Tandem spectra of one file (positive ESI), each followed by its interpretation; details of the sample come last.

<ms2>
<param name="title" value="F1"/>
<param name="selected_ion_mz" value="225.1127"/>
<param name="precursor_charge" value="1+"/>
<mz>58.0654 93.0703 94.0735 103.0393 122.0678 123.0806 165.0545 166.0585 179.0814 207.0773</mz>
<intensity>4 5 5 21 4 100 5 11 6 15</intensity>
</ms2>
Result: Ion formula C12H17O4+; adduct and structure open. Retention time: 73 s.
Assigned peaks: 93.0703 C7H9+ | 103.0393 C4H7O3+ | 165.0545 C9H9O3+

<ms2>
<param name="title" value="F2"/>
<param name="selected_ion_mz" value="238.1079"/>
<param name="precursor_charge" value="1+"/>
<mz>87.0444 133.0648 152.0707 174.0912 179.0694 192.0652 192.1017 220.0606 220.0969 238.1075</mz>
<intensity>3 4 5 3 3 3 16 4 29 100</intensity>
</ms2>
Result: Ion formula C12H16NO4+; adduct and structure open. Retention time: 128 s.
Assigned peaks: 87.0444 C4H7O2+ | 133.0648 C9H9O+ | 152.0707 C8H10NO2+ | 174.0912 C11H12NO+ | 179.0694 C10H11O3+ | 192.0652 C10H10NO3+ | 192.1017 C11H14NO2+ | 220.0969 C12H14NO3+ | 238.1075 C12H16NO4+ precursor

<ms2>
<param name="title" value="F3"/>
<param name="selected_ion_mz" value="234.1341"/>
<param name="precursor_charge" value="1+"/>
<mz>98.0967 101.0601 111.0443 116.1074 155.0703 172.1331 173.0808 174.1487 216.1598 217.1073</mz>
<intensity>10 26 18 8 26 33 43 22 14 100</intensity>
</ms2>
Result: Ion formula C10H20NO5+; adduct and structure open. Retention time: 83 s.
Assigned peaks: 101.0601 C5H9O2+ | 111.0443 C6H7O2+ | 155.0703 C8H11O3+ | 172.1331 C9H18NO2+ | 173.0808 C8H13O4+ | 217.1073 C10H17O5+

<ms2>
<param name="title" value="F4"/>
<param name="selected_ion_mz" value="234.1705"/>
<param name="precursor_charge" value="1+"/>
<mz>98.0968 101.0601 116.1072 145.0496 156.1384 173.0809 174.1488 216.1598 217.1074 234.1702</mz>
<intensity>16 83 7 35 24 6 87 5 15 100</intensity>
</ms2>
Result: Likely formula C11H23NO4 ([M+H]+, ion C11H24NO4+). Likely class: Carboxylic acids and derivatives. Retention time: 127 s.
Assigned peaks: 98.0968 C6H12N+ | 101.0601 C5H9O2+ | 116.1072 C6H14NO+ | 156.1384 C9H18NO+ | 174.1488 C9H20NO2+ | 216.1598 C11H22NO3+ | 234.1702 C11H24NO4+ precursor

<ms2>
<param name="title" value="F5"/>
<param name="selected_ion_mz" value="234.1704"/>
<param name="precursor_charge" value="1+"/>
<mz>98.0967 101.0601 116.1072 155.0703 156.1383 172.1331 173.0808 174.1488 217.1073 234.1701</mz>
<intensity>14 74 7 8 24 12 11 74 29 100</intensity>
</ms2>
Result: Likely formula C11H23NO4 ([M+H]+, ion C11H24NO4+). Likely class: Carboxylic acids and derivatives. Retention time: 99 s.
Assigned peaks: 98.0967 C6H12N+ | 101.0601 C5H9O2+ | 116.1072 C6H14NO+ | 156.1383 C9H18NO+ | 172.1331 C9H18NO2+ | 174.1488 C9H20NO2+ | 234.1701 C11H24NO4+ precursor

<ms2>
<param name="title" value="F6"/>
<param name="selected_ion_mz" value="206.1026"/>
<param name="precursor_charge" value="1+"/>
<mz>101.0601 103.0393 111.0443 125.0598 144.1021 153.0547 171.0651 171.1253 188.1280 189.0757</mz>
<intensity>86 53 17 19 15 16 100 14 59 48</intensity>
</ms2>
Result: Ion formula C8H16NO5+; adduct and structure open. Retention time: 82 s.
Assigned peaks: 101.0601 C5H9O2+ | 103.0393 C4H7O3+ | 111.0443 C6H7O2+ | 125.0598 C7H9O2+ | 144.1021 C7H14NO2+ | 153.0547 C8H9O3+ | 171.0651 C8H11O4+ | 189.0757 C8H13O5+

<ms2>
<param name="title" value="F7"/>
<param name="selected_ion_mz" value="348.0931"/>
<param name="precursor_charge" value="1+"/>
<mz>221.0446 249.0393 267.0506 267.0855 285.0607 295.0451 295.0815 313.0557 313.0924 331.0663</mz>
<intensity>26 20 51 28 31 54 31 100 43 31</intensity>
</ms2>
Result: Likely formula C13H14O10 ([M+NH4]+, ion C13H18NO10+). Likely class: Carboxylic acids and derivatives. Retention time: 122 s.
Assigned peaks: 221.0446 C11H9O5+ | 249.0393 C12H9O6+ | 267.0506 C12H11O7+ | 285.0607 C12H13O8+ | 295.0451 C13H11O8+ | 313.0557 C13H13O9+ | 331.0663 C13H15O10+

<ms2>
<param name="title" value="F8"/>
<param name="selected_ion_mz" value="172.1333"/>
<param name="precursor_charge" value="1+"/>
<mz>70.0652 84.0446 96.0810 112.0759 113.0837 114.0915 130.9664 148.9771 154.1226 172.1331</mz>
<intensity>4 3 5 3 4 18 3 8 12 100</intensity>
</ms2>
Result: Ion formula C9H18NO2+; adduct and structure open. Retention time: 119 s.
Assigned peaks: 70.0652 C4H8N+ | 84.0446 C4H6NO+ | 96.0810 C6H10N+ | 112.0759 C6H10NO+ | 114.0915 C6H12NO+ | 154.1226 C9H16NO+ | 172.1331 C9H18NO2+ precursor

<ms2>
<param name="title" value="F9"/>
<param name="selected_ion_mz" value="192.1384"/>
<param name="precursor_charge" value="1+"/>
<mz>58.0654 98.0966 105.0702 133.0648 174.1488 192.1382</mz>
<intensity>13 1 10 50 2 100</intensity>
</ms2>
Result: Ion formula C12H18NO+; adduct and structure open. Retention time: 127 s.
Assigned peaks: 58.0654 C3H8N+ | 105.0702 C8H9+ | 133.0648 C9H9O+ | 192.1382 C12H18NO+ precursor
Ranked candidates for C12H18NO [M]+: (4-acetylphenyl)methyl-trimethylazanium, CC(=O)c1ccc(C[N+](C)(C)C)cc1 30% | not listed 70%

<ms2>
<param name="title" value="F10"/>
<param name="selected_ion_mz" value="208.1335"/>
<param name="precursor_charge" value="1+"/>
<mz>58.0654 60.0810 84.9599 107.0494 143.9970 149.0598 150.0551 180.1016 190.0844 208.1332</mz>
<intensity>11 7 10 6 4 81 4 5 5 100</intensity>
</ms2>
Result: Ion formula C12H18NO2+; adduct and structure open. Retention time: 128 s.
Assigned peaks: 58.0654 C3H8N+ | 60.0810 C3H10N+ | 107.0494 C7H7O+ | 149.0598 C9H9O2+ | 150.0551 C8H8NO2+ | 180.1016 C10H14NO2+ | 208.1332 C12H18NO2+ precursor

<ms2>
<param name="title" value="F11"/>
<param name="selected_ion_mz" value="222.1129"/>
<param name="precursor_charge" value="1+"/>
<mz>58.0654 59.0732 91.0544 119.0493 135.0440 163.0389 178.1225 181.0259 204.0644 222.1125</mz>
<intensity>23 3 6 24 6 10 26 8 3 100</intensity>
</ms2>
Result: Ion formula C12H16NO3+; adduct and structure open. Retention time: 88 s.
Assigned peaks: 58.0654 C3H8N+ | 91.0544 C7H7+ | 119.0493 C8H7O+ | 135.0440 C8H7O2+ | 163.0389 C9H7O3+ | 178.1225 C11H16NO+ | 222.1125 C12H16NO3+ precursor
Ranked candidates for C12H16NO3 [M]+: C[N+](C)(C)CC(=O)c1ccc(C(=O)O)cc1 (in silico) 9% | C[N+](C)(C)C(C(=O)O)C(=O)c1ccccc1 (in silico) 7% | not listed 84%

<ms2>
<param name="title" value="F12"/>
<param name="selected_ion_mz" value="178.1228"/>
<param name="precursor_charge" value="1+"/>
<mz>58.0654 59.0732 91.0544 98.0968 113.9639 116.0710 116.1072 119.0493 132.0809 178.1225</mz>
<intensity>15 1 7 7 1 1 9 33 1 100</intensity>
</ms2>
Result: Ion formula C11H16NO+; adduct and structure open. Retention time: 74 s.
Assigned peaks: 58.0654 C3H8N+ | 91.0544 C7H7+ | 98.0968 C6H12N+ | 119.0493 C8H7O+ | 178.1225 C11H16NO+ precursor
Ranked candidates for C11H16NO [M]+: (3-formylphenyl)methyl-trimethylazanium, C[N+](C)(C)Cc1cccc(C=O)c1 9% | (2-formylphenyl)methyl-trimethylazanium, C[N+](C)(C)Cc1ccccc1C=O 9% | trimethyl(phenacyl)azanium, C[N+](C)(C)CC(=O)c1ccccc1 9% | (4-formylphenyl)methyl-trimethylazanium, C[N+](C)(C)Cc1ccc(C=O)cc1 4% | not listed 69%

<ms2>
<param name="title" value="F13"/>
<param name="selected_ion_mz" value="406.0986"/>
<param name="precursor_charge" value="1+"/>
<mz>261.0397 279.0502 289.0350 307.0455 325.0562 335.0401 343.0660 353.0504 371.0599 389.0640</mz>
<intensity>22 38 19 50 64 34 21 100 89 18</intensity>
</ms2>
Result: Likely formula C15H16O12 ([M+NH4]+, ion C15H20NO12+). Likely class: Carboxylic acids and derivatives. Retention time: 73 s.
Assigned peaks: 261.0397 C13H9O6+ | 279.0502 C13H11O7+ | 289.0350 C14H9O7+ | 307.0455 C14H11O8+ | 325.0562 C14H13O9+ | 335.0401 C15H11O9+ | 343.0660 C14H15O10+ | 353.0504 C15H13O10+ | 371.0599 C15H15O11+

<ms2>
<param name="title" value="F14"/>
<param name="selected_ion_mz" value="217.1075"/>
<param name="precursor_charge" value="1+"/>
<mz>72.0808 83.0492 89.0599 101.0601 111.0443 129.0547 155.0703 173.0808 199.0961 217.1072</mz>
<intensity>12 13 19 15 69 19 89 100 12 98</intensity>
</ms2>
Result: Ion formula C10H17O5+; adduct and structure open. Retention time: 119 s.
Assigned peaks: 83.0492 C5H7O+ | 89.0599 C4H9O2+ | 101.0601 C5H9O2+ | 111.0443 C6H7O2+ | 129.0547 C6H9O3+ | 155.0703 C8H11O3+ | 173.0808 C8H13O4+ | 199.0961 C10H15O4+ | 217.1072 C10H17O5+ precursor

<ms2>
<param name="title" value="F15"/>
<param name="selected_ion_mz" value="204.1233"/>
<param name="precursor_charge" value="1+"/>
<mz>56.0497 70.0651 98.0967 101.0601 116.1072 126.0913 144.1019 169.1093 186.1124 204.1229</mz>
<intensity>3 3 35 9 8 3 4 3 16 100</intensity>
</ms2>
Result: Ion formula C9H18NO4+; adduct and structure open. Retention time: 112 s.
Assigned peaks: 56.0497 C3H6N+ | 70.0651 C4H8N+ | 98.0967 C6H12N+ | 101.0601 C5H9O2+ | 116.1072 C6H14NO+ | 126.0913 C7H12NO+ | 144.1019 C7H14NO2+ | 186.1124 C9H16NO3+ | 204.1229 C9H18NO4+ precursor

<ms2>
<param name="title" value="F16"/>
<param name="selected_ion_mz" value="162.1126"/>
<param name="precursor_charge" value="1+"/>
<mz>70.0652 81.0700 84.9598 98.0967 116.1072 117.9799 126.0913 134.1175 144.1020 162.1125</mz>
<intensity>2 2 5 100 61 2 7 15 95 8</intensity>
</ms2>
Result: Ion formula C7H16NO3+; adduct and structure open. Likely class: Carboxylic acids and derivatives. Retention time: 116 s.
Assigned peaks: 98.0967 C6H12N+ | 116.1072 C6H14NO+ | 126.0913 C7H12NO+ | 134.1175 C6H16NO2+ | 144.1020 C7H14NO2+ | 162.1125 C7H16NO3+ precursor

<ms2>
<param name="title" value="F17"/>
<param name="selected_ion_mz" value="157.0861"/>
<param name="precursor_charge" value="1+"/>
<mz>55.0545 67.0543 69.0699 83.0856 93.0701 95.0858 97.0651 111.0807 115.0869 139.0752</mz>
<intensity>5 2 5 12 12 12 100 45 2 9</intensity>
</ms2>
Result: Ion formula C8H13O3+; adduct and structure open. Retention time: 95 s.
Assigned peaks: 55.0545 C4H7+ | 69.0699 C5H9+ | 83.0856 C6H11+ | 93.0701 C7H9+ | 95.0858 C7H11+ | 97.0651 C6H9O+ | 111.0807 C7H11O+ | 139.0752 C8H11O2+

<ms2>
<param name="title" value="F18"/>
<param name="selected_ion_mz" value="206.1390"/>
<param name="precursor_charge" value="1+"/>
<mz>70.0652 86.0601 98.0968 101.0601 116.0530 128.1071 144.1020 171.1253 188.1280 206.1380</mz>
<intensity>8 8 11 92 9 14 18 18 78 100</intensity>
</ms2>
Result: Likely formula C9H19NO4 ([M+H]+, ion C9H20NO4+). Retention time: 75 s.
Assigned peaks: 70.0652 C4H8N+ | 86.0601 C4H8NO+ | 98.0968 C6H12N+ | 101.0601 C5H9O2+ | 128.1071 C7H14NO+ | 144.1020 C7H14NO2+ | 188.1280 C9H18NO3+ | 206.1380 C9H20NO4+ precursor

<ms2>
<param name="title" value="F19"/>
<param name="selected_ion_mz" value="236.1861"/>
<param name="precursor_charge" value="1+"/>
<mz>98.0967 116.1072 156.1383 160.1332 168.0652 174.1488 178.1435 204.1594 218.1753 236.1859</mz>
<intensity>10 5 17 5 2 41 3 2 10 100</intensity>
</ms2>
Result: Likely formula C11H25NO4 ([M+H]+, ion C11H26NO4+). Retention time: 95 s.
Assigned peaks: 98.0967 C6H12N+ | 116.1072 C6H14NO+ | 156.1383 C9H18NO+ | 160.1332 C8H18NO2+ | 174.1488 C9H20NO2+ | 178.1435 C8H20NO3+ | 204.1594 C10H22NO3+ | 218.1753 C11H24NO3+ | 236.1859 C11H26NO4+ precursor
Ranked candidates for C11H25NO4 [M+H]+: CC(O)CN(CC(C)O)CC(C)OCCO 38% | not listed 62%

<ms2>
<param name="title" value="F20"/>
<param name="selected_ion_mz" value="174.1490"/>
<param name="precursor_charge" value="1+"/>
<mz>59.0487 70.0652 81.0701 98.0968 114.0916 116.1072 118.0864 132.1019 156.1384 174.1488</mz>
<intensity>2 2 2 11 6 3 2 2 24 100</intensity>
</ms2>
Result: Ion formula C9H20NO2+; adduct and structure open. Retention time: 70 s.
Assigned peaks: 59.0487 C3H7O+ | 70.0652 C4H8N+ | 81.0701 C6H9+ | 98.0968 C6H12N+ | 114.0916 C6H12NO+ | 116.1072 C6H14NO+ | 118.0864 C5H12NO2+ | 132.1019 C6H14NO2+ | 156.1384 C9H18NO+ | 174.1488 C9H20NO2+ precursor

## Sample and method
Organism listed for the study: Cyanobacteria
MS platform: Q Exactive
Preparation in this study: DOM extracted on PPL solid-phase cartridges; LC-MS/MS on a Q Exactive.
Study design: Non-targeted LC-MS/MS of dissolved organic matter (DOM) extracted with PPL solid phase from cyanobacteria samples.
Material: dissolved organic matter PPL extract
Extract: PPL solid phase extraction
Project: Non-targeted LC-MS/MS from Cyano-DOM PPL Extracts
